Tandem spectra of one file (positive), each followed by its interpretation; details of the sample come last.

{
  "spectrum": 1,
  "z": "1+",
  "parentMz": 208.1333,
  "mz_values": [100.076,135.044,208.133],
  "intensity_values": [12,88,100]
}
The ion is C12H18NO2+. Likely class: Benzene and substituted derivatives. Estimated probability 1.00. tR 7.4 min.
Peaks: 208.133 C12H18NO2+ (precursor) | 135.044 C8H7O2+ loss of C4H11N | 100.076 C5H10NO+

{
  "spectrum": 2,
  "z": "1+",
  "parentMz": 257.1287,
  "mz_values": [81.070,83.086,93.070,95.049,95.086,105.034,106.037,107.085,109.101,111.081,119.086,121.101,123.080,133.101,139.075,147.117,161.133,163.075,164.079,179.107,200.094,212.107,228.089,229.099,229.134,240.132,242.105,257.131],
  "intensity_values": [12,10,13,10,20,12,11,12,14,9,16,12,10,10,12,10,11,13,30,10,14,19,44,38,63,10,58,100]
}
The ion is C15H17N2O2+. Estimated probability 1.00. tR 7.4 min.
Peaks: 257.131 C15H17N2O2+ (precursor) | 242.105 C14H14N2O2+• | 229.134 C14H17N2O+ loss of CO | 228.089 C13H12N2O2+• | 212.107 C14H14NO+ loss of CH3NO | 200.094 C12H12N2O+• | 179.107 C11H15O2+ loss of C4H2N2 | 163.075 C10H11O2+ loss of C5H6N2 | 161.133 C12H17+ loss of C3N2O2 | 147.117 C11H15+ | 139.075 C8H11O2+ | 133.101 C10H13+ | 123.080 C8H11O+ | 121.101 C9H13+ | 119.086 C9H11+ | 111.081 C7H11O+ | 109.101 C8H13+ | 107.085 C8H11+ | 105.034 C7H5O+ | 95.086 C7H11+ | 95.049 C6H7O+ | 93.070 C7H9+ | 83.086 C6H11+ | 81.070 C6H9+

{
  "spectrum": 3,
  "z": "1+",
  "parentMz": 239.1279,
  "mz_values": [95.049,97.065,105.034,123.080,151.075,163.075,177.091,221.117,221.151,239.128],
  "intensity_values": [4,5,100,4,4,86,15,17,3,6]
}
Ion C13H19O4+, likely [M+H]+ of C13H18O4; structure open. Likely class: Benzene and substituted derivatives. Estimated probability 0.96. tR 7.4 min.
Peaks: 239.128 C13H19O4+ (precursor) | 221.117 C13H17O3+ loss of H2O | 177.091 C11H13O2+ loss of C2H6O2 | 163.075 C10H11O2+ loss of C3H8O2 | 105.034 C7H5O+ | 97.065 C6H9O+ | 95.049 C6H7O+

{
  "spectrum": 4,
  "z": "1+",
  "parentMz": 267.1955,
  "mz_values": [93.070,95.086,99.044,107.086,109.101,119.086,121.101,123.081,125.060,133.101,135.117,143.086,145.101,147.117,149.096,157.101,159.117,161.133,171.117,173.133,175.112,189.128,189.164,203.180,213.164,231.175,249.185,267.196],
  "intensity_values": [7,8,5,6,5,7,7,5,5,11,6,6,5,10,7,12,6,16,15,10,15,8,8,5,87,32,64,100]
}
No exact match. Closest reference: aphidicolin, CC1(CO)C(O)CCC2(C)C1CCC1CC3CC12CCC3(O)CO ([M+H-H2O]+ 321.2424), shifted by -54.0470 (-C4H6). Ion formula C16H27O3+. Treat the relationship as a lead only. tR 7.5 min.
Peaks: 267.196 C16H27O3+ (precursor) | 249.185 C16H25O2+ loss of H2O | 231.175 C16H23O+ loss of 2 H2O | 213.164 C16H21+ loss of 3 H2O | 203.180 C15H23+ loss of CH2O2 + H2O | 189.128 C13H17O+ loss of C3H10O2 | 173.133 C13H17+ loss of C3H10O3 | 171.117 C13H15+ loss of C3H12O3 | 161.133 C12H17+ | 149.096 C10H13O+ | 147.117 C11H15+ | 145.101 C11H13+ | 143.086 C11H11+ | 135.117 C10H15+ | 133.101 C10H13+ | 121.101 C9H13+ | 119.086 C9H11+ | 109.101 C8H13+ | 107.086 C8H11+ | 95.086 C7H11+ | 93.070 C7H9+

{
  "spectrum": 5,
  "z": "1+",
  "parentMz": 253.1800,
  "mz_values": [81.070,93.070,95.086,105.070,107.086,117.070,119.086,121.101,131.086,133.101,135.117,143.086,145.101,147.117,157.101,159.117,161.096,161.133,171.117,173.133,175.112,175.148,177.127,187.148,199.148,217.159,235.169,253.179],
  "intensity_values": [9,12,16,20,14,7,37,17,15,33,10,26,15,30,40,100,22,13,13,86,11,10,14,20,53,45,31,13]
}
Ion C15H25O3+, likely [M+H]+ of C15H24O3; structure open. Estimated probability 0.84. tR 7.5 min.
Peaks: 253.179 C15H25O3+ (precursor) | 235.169 C15H23O2+ loss of H2O | 217.159 C15H21O+ loss of 2 H2O | 199.148 C15H19+ loss of 3 H2O | 187.148 C14H19+ loss of CH6O3 | 177.127 C12H17O+ loss of C3H8O2 | 175.148 C13H19+ loss of C2H6O3 | 175.112 C12H15O+ loss of C3H10O2 | 173.133 C13H17+ loss of C2H8O3 | 171.117 C13H15+ loss of C2H10O3 | 161.133 C12H17+ loss of C3H8O3 | 159.117 C12H15+ loss of C3H10O3 | 157.101 C12H13+ loss of C3H12O3 | 147.117 C11H15+ | 135.117 C10H15+ | 133.101 C10H13+ | 131.086 C10H11+ | 121.101 C9H13+ | 119.086 C9H11+ | 117.070 C9H9+ | 107.086 C8H11+ | 105.070 C8H9+ | 95.086 C7H11+ | 93.070 C7H9+ | 81.070 C6H9+

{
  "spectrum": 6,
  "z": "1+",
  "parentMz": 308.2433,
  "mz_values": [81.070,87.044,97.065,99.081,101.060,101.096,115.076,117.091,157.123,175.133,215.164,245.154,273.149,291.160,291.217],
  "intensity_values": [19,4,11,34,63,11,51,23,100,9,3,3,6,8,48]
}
Ion C15H34NO5+, likely [M+NH4]+ of C15H30O5; structure open. Estimated probability 0.90. tR 7.5 min.
Peaks: 291.217 C15H31O5+ loss of NH3 | 175.133 C9H19O3+ | 157.123 C9H17O2+ | 117.091 C6H13O2+ | 115.076 C6H11O2+ | 101.096 C6H13O+ | 101.060 C5H9O2+ | 99.081 C6H11O+ | 97.065 C6H9O+ | 87.044 C4H7O2+ | 81.070 C6H9+

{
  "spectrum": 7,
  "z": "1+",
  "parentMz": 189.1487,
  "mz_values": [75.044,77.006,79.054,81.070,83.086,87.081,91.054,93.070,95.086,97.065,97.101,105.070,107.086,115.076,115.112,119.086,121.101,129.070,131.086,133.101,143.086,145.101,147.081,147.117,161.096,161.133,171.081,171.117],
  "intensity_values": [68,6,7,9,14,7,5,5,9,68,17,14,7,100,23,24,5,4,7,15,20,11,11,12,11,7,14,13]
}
Ion C10H21O3+, likely [M+H]+ of C10H20O3; structure open. Estimated probability 0.92. tR 7.5 min.
Peaks: 121.101 C9H13+ loss of CH8O3 | 119.086 C9H11+ loss of CH10O3 | 115.112 C7H15O+ loss of C3H6O2 | 115.076 C6H11O2+ loss of C4H10O | 107.086 C8H11+ loss of C2H10O3 | 105.070 C8H9+ loss of C2H12O3 | 97.101 C7H13+ loss of C3H8O3 | 97.065 C6H9O+ loss of C4H12O2 | 95.086 C7H11+ loss of C3H10O3 | 93.070 C7H9+ loss of C3H12O3 | 91.054 C7H7+ loss of C3H14O3 | 87.081 C5H11O+ | 83.086 C6H11+ | 81.070 C6H9+ | 79.054 C6H7+ | 75.044 C3H7O2+

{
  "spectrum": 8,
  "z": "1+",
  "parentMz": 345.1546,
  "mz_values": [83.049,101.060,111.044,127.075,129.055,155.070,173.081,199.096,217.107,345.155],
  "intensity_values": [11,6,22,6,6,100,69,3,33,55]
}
The ion is C16H25O8+. Estimated probability 0.92. tR 7.6 min.
Peaks: 345.155 C16H25O8+ (precursor) | 217.107 C10H17O5+ | 173.081 C8H13O4+ | 155.070 C8H11O3+ | 129.055 C6H9O3+ | 127.075 C7H11O2+ | 111.044 C6H7O2+ | 101.060 C5H9O2+ | 83.049 C5H7O+

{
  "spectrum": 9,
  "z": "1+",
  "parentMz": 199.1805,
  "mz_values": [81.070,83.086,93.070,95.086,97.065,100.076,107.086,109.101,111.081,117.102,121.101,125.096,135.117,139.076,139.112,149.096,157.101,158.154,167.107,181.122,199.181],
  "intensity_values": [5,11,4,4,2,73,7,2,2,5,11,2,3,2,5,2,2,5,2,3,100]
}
Ion C11H23N2O+, likely [M+H]+ of C11H22N2O; structure open. Estimated probability 0.96. tR 7.6 min.
Peaks: 199.181 C11H23N2O+ (precursor) | 158.154 C9H20NO+ loss of C2H3N | 139.112 C9H15O+ loss of C2H8N2 | 121.101 C9H13+ loss of C2H10N2O | 117.102 C5H13N2O+ loss of C6H10 | 107.086 C8H11+ loss of C3H12N2O | 100.076 C5H10NO+ loss of C6H13N | 95.086 C7H11+ | 93.070 C7H9+ | 83.086 C6H11+ | 81.070 C6H9+

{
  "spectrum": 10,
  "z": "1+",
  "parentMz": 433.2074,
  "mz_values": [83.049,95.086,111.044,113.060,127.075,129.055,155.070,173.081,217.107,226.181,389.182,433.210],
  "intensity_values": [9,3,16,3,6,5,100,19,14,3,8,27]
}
The ion is C20H33O10+. Likely class: Carboxylic acids and derivatives. Estimated probability 0.95. tR 7.6 min.
Peaks: 433.210 C20H33O10+ (precursor) | 389.182 C18H29O9+ loss of C2H4O | 217.107 C10H17O5+ | 173.081 C8H13O4+ | 155.070 C8H11O3+ | 129.055 C6H9O3+ | 127.075 C7H11O2+ | 111.044 C6H7O2+ | 83.049 C5H7O+

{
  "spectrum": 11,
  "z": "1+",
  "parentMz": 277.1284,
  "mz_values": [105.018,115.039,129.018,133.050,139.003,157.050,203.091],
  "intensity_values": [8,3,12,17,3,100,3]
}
[M+H]+, C12H20O7, CCOC(=O)CC(O)(CC(=O)OCC)C(=O)OCC, Triethyl citrate [level 2]. Class: Carboxylic acids and derivatives. tR 7.7 min.
Peaks: 203.091 C9H15O5+ loss of C3H6O2 | 157.050 C7H9O4+ | 133.050 C5H9O4+ | 129.018 C5H5O4+ | 115.039 C5H7O3+ | 105.018 C3H5O4+

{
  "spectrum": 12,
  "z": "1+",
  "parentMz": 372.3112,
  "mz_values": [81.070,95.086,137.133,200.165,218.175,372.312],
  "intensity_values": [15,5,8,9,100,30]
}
Level 4: C21H42NO4+. tR 7.7 min.
Peaks: 372.312 C21H42NO4+ (precursor) | 218.175 C11H24NO3+ | 200.165 C11H22NO2+ | 137.133 C10H17+ | 95.086 C7H11+ | 81.070 C6H9+

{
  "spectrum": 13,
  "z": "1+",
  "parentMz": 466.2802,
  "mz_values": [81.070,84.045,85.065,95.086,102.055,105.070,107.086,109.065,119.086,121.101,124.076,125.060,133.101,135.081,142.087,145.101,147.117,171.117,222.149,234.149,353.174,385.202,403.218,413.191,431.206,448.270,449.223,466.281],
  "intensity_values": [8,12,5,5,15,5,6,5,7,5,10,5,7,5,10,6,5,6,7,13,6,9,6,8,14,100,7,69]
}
The ion is C25H40NO7+. Estimated probability 1.00. tR 7.7 min.
Peaks: 466.281 C25H40NO7+ (precursor) | 448.270 C25H38NO6+ loss of H2O | 385.202 C23H29O5+ loss of C2H11NO2 | 353.174 C22H25O4+ | 234.149 C14H20NO2+ | 222.149 C13H20NO2+ | 171.117 C13H15+ | 147.117 C11H15+ | 145.101 C11H13+ | 142.087 C7H12NO2+ | 135.081 C9H11O+ | 133.101 C10H13+ | 125.060 C7H9O2+ | 124.076 C7H10NO+ | 121.101 C9H13+ | 119.086 C9H11+ | 109.065 C7H9O+ | 107.086 C8H11+ | 105.070 C8H9+ | 102.055 C4H8NO2+ | 95.086 C7H11+ | 85.065 C5H9O+ | 84.045 C4H6NO+ | 81.070 C6H9+

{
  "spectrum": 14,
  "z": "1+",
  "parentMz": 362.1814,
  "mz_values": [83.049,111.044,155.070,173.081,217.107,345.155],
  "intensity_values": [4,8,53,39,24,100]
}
Ion C16H28NO8+, likely [M+NH4]+ of C16H24O8; structure open. Likely class: Carboxylic acids and derivatives. Estimated probability 0.99. tR 7.7 min.
Structure candidates for C16H24O8 [M+NH4]+, most likely first: 1,4,11,14-tetraoxacycloicosane-5,10,15,20-tetrone, O=C1CCCCC(=O)OCCOC(=O)CCCCC(=O)OCCO1 (0.44) | 1,6,11,16-tetraoxacycloicosane-2,5,12,15-tetrone, O=C1CCC(=O)OCCCCOC(=O)CCC(=O)OCCCCO1 (0.03) | not listed (0.53)
Peaks: 345.155 C16H25O8+ loss of NH3 | 217.107 C10H17O5+ | 173.081 C8H13O4+ | 155.070 C8H11O3+ | 111.044 C6H7O2+

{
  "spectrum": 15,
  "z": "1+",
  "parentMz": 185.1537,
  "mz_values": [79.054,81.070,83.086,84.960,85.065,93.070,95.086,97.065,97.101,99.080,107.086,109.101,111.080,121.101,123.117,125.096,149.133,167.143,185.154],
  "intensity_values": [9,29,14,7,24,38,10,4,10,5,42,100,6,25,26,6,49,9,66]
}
Ion C11H21O2+, likely [M+H]+ of C11H20O2; structure open. Estimated probability 0.91. tR 7.7 min.
Peaks: 185.154 C11H21O2+ (precursor) | 167.143 C11H19O+ loss of H2O | 149.133 C11H17+ loss of 2 H2O | 125.096 C8H13O+ loss of C3H8O | 123.117 C9H15+ loss of C2H6O2 | 121.101 C9H13+ loss of C2H8O2 | 111.080 C7H11O+ loss of C4H10O | 109.101 C8H13+ loss of C3H8O2 | 107.086 C8H11+ loss of C3H10O2 | 99.080 C6H11O+ loss of C5H10O | 97.101 C7H13+ loss of C4H8O2 | 97.065 C6H9O+ loss of C5H12O | 95.086 C7H11+ loss of C4H10O2 | 93.070 C7H9+ loss of C4H12O2 | 85.065 C5H9O+ | 83.086 C6H11+ | 81.070 C6H9+ | 79.054 C6H7+

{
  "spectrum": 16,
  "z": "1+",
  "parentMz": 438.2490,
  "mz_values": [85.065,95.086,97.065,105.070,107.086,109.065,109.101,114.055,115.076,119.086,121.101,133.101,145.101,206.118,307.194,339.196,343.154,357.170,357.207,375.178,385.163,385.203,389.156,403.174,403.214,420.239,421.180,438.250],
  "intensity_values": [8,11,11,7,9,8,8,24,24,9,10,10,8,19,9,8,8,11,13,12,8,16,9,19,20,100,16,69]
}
Best ion formula, uncertain: C23H36NO7+. Estimated probability 0.80. tR 7.7 min.
Peaks: 438.250 C23H36NO7+ (precursor) | 420.239 C23H34NO6+ loss of H2O | 357.170 C21H25O5+ loss of C2H11NO2 | 343.154 C20H23O5+ loss of C3H13NO2 | 339.196 C22H27O3+ loss of CH9NO4 | 206.118 C12H16NO2+ | 145.101 C11H13+ | 133.101 C10H13+ | 121.101 C9H13+ | 119.086 C9H11+ | 115.076 C6H11O2+ | 114.055 C5H8NO2+ | 109.101 C8H13+ | 109.065 C7H9O+ | 107.086 C8H11+ | 105.070 C8H9+ | 97.065 C6H9O+ | 95.086 C7H11+ | 85.065 C5H9O+

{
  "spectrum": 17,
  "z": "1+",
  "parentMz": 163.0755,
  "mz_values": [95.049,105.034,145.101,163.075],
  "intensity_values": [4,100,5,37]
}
The ion is C10H11O2+. Estimated probability 1.00. tR 7.7 min.
Peaks: 163.075 C10H11O2+ (precursor) | 105.034 C7H5O+ loss of C3H6O

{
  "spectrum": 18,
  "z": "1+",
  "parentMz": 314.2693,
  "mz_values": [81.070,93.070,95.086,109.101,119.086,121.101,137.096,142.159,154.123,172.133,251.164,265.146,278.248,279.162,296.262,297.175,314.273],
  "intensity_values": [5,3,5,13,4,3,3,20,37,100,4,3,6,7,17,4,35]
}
Ion C18H36NO3+, likely [M+H]+ of C18H35NO3; structure open. Estimated probability 0.85. tR 7.7 min.
Peaks: 278.248 C18H32NO+ loss of 2 H2O | 172.133 C9H18NO2+ | 154.123 C9H16NO+ | 142.159 C9H20N+ | 109.101 C8H13+ | 95.086 C7H11+ | 81.070 C6H9+

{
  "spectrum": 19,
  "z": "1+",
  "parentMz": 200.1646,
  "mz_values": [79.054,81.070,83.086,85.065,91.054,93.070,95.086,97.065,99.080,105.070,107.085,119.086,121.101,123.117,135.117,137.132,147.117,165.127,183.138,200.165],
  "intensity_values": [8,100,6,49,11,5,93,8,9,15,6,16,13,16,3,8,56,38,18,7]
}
The ion is C11H22NO2+. Estimated probability 0.96. tR 7.8 min.
Peaks: 200.165 C11H22NO2+ (precursor) | 183.138 C11H19O2+ loss of NH3 | 165.127 C11H17O+ loss of H2O + NH3 | 147.117 C11H15+ loss of 2 H2O + NH3 | 137.132 C10H17+ loss of CH5NO2 | 123.117 C9H15+ loss of C2H7NO2 | 121.101 C9H13+ loss of C2H9NO2 | 119.086 C9H11+ loss of C2H11NO2 | 107.085 C8H11+ loss of C3H11NO2 | 105.070 C8H9+ loss of C3H13NO2 | 99.080 C6H11O+ | 97.065 C6H9O+ | 95.086 C7H11+ | 93.070 C7H9+ | 91.054 C7H7+ | 85.065 C5H9O+ | 83.086 C6H11+ | 81.070 C6H9+ | 79.054 C6H7+

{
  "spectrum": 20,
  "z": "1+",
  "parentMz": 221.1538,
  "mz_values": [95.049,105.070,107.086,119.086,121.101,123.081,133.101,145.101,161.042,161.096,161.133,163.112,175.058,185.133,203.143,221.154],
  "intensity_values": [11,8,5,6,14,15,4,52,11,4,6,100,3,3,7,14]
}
The ion is C14H21O2+. Estimated probability 1.00. tR 7.8 min.
Peaks: 221.154 C14H21O2+ (precursor) | 203.143 C14H19O+ loss of H2O | 163.112 C11H15O+ loss of C3H6O | 161.133 C12H17+ loss of C2H4O2 | 145.101 C11H13+ loss of C3H8O2 | 123.081 C8H11O+ loss of C6H10O | 121.101 C9H13+ | 119.086 C9H11+ | 107.086 C8H11+ | 105.070 C8H9+ | 95.049 C6H7O+

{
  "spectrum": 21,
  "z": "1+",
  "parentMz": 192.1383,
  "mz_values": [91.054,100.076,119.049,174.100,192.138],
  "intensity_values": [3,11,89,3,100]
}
DEET, CCN(CC)C(=O)c1cccc(C)c1; C12H17NO, [M+H]+. No standard was run. Estimated probability 0.93. tR 7.8 min.
Structure candidates for C12H17NO [M+H]+, most likely first: DEET, CCN(CC)C(=O)c1cccc(C)c1 (0.93) | not listed (0.07)
Peaks: 192.138 C12H18NO+ (precursor) | 119.049 C8H7O+ loss of C4H11N | 100.076 C5H10NO+ loss of C7H8

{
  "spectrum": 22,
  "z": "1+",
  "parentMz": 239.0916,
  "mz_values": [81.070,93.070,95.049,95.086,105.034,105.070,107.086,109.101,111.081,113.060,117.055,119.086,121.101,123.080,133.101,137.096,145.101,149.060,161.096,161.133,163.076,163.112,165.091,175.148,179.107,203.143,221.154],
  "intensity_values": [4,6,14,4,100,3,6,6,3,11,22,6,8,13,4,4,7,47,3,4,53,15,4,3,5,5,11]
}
Ion C12H15O5+, likely [M+H]+ of C12H14O5; structure open. Likely class: Benzene and substituted derivatives. Estimated probability 0.95. tR 7.8 min.
Peaks: 163.076 C10H11O2+ loss of C2H4O3 | 149.060 C9H9O2+ loss of C3H6O3 | 137.096 C9H13O+ | 133.101 C10H13+ | 123.080 C8H11O+ | 121.101 C9H13+ | 119.086 C9H11+ | 117.055 C5H9O3+ | 113.060 C6H9O2+ | 109.101 C8H13+ | 107.086 C8H11+ | 105.034 C7H5O+ | 95.086 C7H11+ | 95.049 C6H7O+ | 93.070 C7H9+

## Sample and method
Source given for the study: environmental samples
Acquired on: Q Exactive
Study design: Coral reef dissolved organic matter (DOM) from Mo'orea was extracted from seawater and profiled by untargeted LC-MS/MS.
Setting: coral reef, Mo'orea
Method: Q Exactive LC-MS/MS, PPL extract
Material: seawater DOM (PPL extract)
Data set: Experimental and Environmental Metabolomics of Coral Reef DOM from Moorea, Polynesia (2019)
